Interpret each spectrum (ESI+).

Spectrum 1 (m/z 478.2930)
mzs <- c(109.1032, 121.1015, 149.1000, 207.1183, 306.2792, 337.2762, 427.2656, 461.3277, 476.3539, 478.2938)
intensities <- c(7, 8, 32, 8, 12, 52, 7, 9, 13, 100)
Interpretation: Level 3: LPE 18:2 | C23H44NO7P | [M+H]+. RT = 7.3 min.
Annotated peaks: 121.1015 C9H13+; 207.1183 C16H15+; 306.2792 C20H36NO+; 337.2762 C21H37O3+; 478.2938 C23H45NO7P+ (precursor)

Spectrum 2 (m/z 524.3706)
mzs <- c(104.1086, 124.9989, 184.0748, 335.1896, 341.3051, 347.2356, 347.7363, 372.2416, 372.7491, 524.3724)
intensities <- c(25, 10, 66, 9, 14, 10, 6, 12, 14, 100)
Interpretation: [M+H]+ of LPC 18:0, C26H54NO7P (rule-based lipid annotation). RT = 8.6 min.
Annotated peaks: 184.0748 C5H15NO4P+; 341.3051 C21H41O3+; 347.2356 C18H36O4P+; 524.3724 C26H55NO7P+ (precursor)

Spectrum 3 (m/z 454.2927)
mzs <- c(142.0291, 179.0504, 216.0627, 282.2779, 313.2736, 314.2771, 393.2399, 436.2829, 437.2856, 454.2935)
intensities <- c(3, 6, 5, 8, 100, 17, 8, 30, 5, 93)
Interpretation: [M+H]+ of LPE 16:0, C21H44NO7P (rule-based lipid annotation). RT = 7.6 min.
Annotated peaks: 313.2736 C19H37O3+; 393.2399 C19H38O6P+ (C2H7NO lost); 436.2829 C21H43NO6P+ (H2O lost); 454.2935 C21H45NO7P+ (precursor)

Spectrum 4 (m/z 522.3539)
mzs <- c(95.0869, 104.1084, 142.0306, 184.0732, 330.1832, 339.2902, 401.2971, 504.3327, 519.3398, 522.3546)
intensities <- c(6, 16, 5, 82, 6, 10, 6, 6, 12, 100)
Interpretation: [M+H]+ of LPC 18:1, C26H52NO7P (rule-based lipid annotation). RT = 7.9 min.
Annotated peaks: 95.0869 C7H11+; 104.1084 C5H14NO+; 184.0732 C5H15NO4P+; 339.2902 C21H39O3+; 522.3546 C26H53NO7P+ (precursor)

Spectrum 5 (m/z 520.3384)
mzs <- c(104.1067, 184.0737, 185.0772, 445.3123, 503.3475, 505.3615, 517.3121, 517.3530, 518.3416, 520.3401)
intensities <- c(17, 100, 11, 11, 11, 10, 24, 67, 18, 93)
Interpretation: [M+H]+ of LPC 18:2, C26H50NO7P (rule-based lipid annotation). RT = 7.4 min.
Annotated peaks: 104.1067 C5H14NO+; 184.0737 C5H15NO4P+; 445.3123 C24H46O5P+ (C2H5NO2 lost); 520.3401 C26H51NO7P+ (precursor)

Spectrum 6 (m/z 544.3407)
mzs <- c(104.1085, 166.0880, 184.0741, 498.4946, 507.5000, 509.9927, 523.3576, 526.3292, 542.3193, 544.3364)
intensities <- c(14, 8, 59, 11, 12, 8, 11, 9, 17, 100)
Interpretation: Level 3: LPC 20:4 | C28H50NO7P | [M+H]+. RT = 7.4 min.
Annotated peaks: 104.1085 C5H14NO+; 184.0741 C5H15NO4P+; 526.3292 C28H49NO6P+ (H2O lost); 544.3364 C28H51NO7P+ (precursor)

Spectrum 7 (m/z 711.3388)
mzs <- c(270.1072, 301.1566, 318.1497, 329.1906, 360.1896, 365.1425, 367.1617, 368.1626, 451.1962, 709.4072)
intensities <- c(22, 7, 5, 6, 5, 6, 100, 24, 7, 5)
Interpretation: Unassigned. RT = 4.0 min

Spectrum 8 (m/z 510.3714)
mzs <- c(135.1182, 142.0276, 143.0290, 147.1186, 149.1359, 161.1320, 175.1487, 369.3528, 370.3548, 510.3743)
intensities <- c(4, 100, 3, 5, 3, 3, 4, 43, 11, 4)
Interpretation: C29H52NO4P, [M+H]+: CC(C)CCCC(C)C1CCC2C3CC=C4CC(OP(=O)(O)OCCN)CCC4(C)C3CCC12C or an isomer (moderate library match). RT = 9.3 min.
Annotated peaks: 135.1182 C10H15+; 142.0276 C2H9NO4P+; 175.1487 C13H19+; 369.3528 C27H45+; 510.3743 C29H53NO4P+ (precursor)

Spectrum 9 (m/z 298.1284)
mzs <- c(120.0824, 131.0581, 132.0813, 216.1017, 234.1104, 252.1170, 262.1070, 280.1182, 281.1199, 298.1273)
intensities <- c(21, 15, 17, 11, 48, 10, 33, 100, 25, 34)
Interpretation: Likely formula C14H19NO6 ([M+H]+, ion C14H20NO6+). Likely class: Carboxylic acids and derivatives. (p = 0.92). RT = 1.6 min.
Annotated peaks: 132.0813 C9H10N+; 216.1017 C13H14NO2+ (CH6O4 lost); 280.1182 C14H18NO5+ (H2O lost); 298.1273 C14H20NO6+ (precursor)
Ranked candidates for C14H19NO6 [M+H]+: O=C(O)C(Cc1ccccc1)NCC1(O)OCC(O)C1O 0.24; O=C(O)C(Cc1ccccc1)NCC(=O)C(O)C(O)CO 0.19; other 0.57

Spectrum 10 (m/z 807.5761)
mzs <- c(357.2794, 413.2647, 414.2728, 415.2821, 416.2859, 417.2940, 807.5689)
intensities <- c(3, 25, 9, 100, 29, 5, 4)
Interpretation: Composition C48H80NaO8+; not identified further. Likely class: Steroids and steroid derivatives. (p = 1.00). RT = 6.3 min.
Annotated peaks: 415.2821 C24H40NaO4+; 807.5689 C48H80NaO8+ (precursor)

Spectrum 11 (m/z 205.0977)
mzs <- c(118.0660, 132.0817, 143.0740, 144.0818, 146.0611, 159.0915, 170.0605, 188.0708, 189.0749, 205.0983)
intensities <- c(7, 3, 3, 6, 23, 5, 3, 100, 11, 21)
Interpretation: C11H12N2O2, seen as [M+H]+. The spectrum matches Tryptophan, NC(Cc1c[nH]c2ccccc12)C(=O)O (MSI level 2). Ambiguous: O=C(O)CNCc1c[nH]c2ccccc12 fits too. RT = 1.8 min.
Annotated peaks: 118.0660 C8H8N+ (C3H5NO2 lost); 132.0817 C9H10N+ (C2H3NO2 lost); 144.0818 C10H10N+ (CH3NO2 lost); 146.0611 C9H8NO+ (C2H5NO lost); 159.0915 C10H11N2+ (CH2O2 lost); 170.0605 C11H8NO+ (H2O + NH3 lost); 188.0708 C11H10NO2+ (NH3 lost); 205.0983 C11H13N2O2+ (precursor)

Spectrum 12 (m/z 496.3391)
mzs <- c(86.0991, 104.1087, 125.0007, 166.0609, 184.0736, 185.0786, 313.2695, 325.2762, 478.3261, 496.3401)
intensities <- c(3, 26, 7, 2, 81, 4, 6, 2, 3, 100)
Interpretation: Level 3: LPC 16:0 | C24H50NO7P | [M+H]+. RT = 7.6 min.
Annotated peaks: 125.0007 C2H6O4P+; 184.0736 C5H15NO4P+; 496.3401 C24H51NO7P+ (precursor)

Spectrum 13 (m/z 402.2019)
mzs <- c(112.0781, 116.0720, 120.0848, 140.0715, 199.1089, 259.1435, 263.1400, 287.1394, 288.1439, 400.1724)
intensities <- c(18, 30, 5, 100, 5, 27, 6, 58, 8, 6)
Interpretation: Likely formula C21H27N3O5 ([M+H]+, ion C21H28N3O5+). Likely class: Polypeptides. (p = 0.94). RT = 3.5 min.
Annotated peaks: 116.0720 C5H10NO2+; 140.0715 C7H10NO2+; 199.1089 C9H15N2O3+; 263.1400 C14H19N2O3+; 287.1394 C16H19N2O3+
Ranked candidates for C21H27N3O5 [M+H]+: CC(=O)N1CCCC1C(=O)NC(Cc1ccccc1)C(=O)N1CCCC1C(=O)O (in silico) 0.23; other 0.77

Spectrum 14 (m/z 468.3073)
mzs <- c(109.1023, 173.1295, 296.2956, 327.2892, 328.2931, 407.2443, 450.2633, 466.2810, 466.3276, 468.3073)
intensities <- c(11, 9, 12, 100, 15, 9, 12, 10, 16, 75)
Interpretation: LPE 17:0, C22H46NO7P, [M+H]+; lysophosphatidylethanolamine by its class-specific fragments. RT = 7.9 min.
Annotated peaks: 109.1023 C8H13+; 296.2956 C19H38NO+; 327.2892 C20H39O3+; 468.3073 C22H47NO7P+ (precursor)

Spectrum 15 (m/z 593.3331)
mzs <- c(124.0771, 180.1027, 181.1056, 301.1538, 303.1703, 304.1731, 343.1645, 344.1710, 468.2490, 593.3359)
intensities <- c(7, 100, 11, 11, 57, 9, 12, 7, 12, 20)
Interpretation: Likely formula C33H44N4O6 ([M+H]+, ion C33H45N4O6+). (p = 0.99). RT = 5.8 min.
Annotated peaks: 124.0771 C7H10NO+; 180.1027 C10H14NO2+; 303.1703 C17H23N2O3+; 343.1645 C14H23N4O6+; 468.2490 C26H34N3O5+; 593.3359 C33H45N4O6+ (precursor)
Ranked candidates for C33H44N4O6 [M+H]+: Urobilinogen, CCC1=C(C)C(Cc2[nH]c(Cc3[nH]c(CC4NC(=O)C(C)=C4CC)c(C)c3CCC(=O)O)c(CCC(=O)O)c2C)NC1=O 0.47; CCC1=C(C)C(Cc2[nH]c(Cc3[nH]c(CC4NC(=O)C(CC)=C4C)c(C)c3CCC(=O)O)c(CCC(=O)O)c2C)NC1=O 0.14; other 0.39

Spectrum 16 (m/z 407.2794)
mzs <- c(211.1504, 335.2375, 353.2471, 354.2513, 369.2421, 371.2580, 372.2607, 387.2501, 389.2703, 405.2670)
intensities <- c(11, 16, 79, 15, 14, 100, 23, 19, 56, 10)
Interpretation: Composition C24H39O5+; not identified further. Likely class: Steroids and steroid derivatives. (p = 1.00). RT = 4.4 min.
Annotated peaks: 335.2375 C24H31O+ (H8O4 lost); 353.2471 C24H33O2+ (3 H2O lost); 371.2580 C24H35O3+ (2 H2O lost); 389.2703 C24H37O4+ (H2O lost)

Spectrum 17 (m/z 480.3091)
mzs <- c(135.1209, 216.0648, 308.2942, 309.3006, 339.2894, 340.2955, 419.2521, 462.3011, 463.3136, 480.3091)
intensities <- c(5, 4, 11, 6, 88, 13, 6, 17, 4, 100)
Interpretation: Lipid: LPE 18:1 (C23H46NO7P, [M+H]+). RT = 7.8 min.
Annotated peaks: 216.0648 C5H15NO6P+; 339.2894 C21H39O3+; 462.3011 C23H45NO6P+ (H2O lost); 480.3091 C23H47NO7P+ (precursor)

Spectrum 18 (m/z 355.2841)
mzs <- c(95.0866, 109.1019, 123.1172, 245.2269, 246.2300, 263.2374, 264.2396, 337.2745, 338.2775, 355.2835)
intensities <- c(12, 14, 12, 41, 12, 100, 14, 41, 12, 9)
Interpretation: Lipid MG 18:2 (C21H38O4, [M+H]+), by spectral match. Compound class: monoacylglycerol. RT = 9.1 min.
Annotated peaks: 95.0866 C7H11+; 109.1019 C8H13+; 123.1172 C9H15+; 245.2269 C18H29+; 263.2374 C18H31O+ (C3H8O3 lost); 337.2745 C21H37O3+ (H2O lost); 355.2835 C21H39O4+ (precursor)

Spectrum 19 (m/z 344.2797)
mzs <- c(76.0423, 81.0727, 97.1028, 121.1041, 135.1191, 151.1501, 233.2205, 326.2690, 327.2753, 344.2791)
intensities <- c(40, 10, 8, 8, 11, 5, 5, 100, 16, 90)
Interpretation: Composition C19H38NO4+; not identified further. (p = 1.00). RT = 8.3 min.
Annotated peaks: 326.2690 C19H36NO3+ (H2O lost); 344.2791 C19H38NO4+ (precursor)

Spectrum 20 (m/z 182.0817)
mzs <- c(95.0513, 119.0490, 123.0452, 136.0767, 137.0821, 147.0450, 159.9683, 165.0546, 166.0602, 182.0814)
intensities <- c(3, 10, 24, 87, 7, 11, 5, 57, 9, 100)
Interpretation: [M+H]+ of Tyrosine (C9H11NO3); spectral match. c1(O)ccc(CC(N)C(=O)O)cc1. Class: Carboxylic acids and derivatives. RT = 0.4 min.
Annotated peaks: 119.0490 C8H7O+ (CH5NO2 lost); 123.0452 C7H7O2+ (C2H5NO lost); 136.0767 C8H10NO+ (CH2O2 lost); 147.0450 C9H7O2+ (H2O + NH3 lost); 165.0546 C9H9O3+ (NH3 lost); 182.0814 C9H12NO3+ (precursor)

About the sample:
Organism or sample type: Mus musculus
Instrument: maXis
Treatment: high-fat diet
Time: 11 months
Antibiotics: none
Material: feces
Health: Colon, NASH, obese, CD8KO
Strain: C57Bl/6
Genotype: Cd8a knockout
Extract: ethanol-water (9:1)
Method: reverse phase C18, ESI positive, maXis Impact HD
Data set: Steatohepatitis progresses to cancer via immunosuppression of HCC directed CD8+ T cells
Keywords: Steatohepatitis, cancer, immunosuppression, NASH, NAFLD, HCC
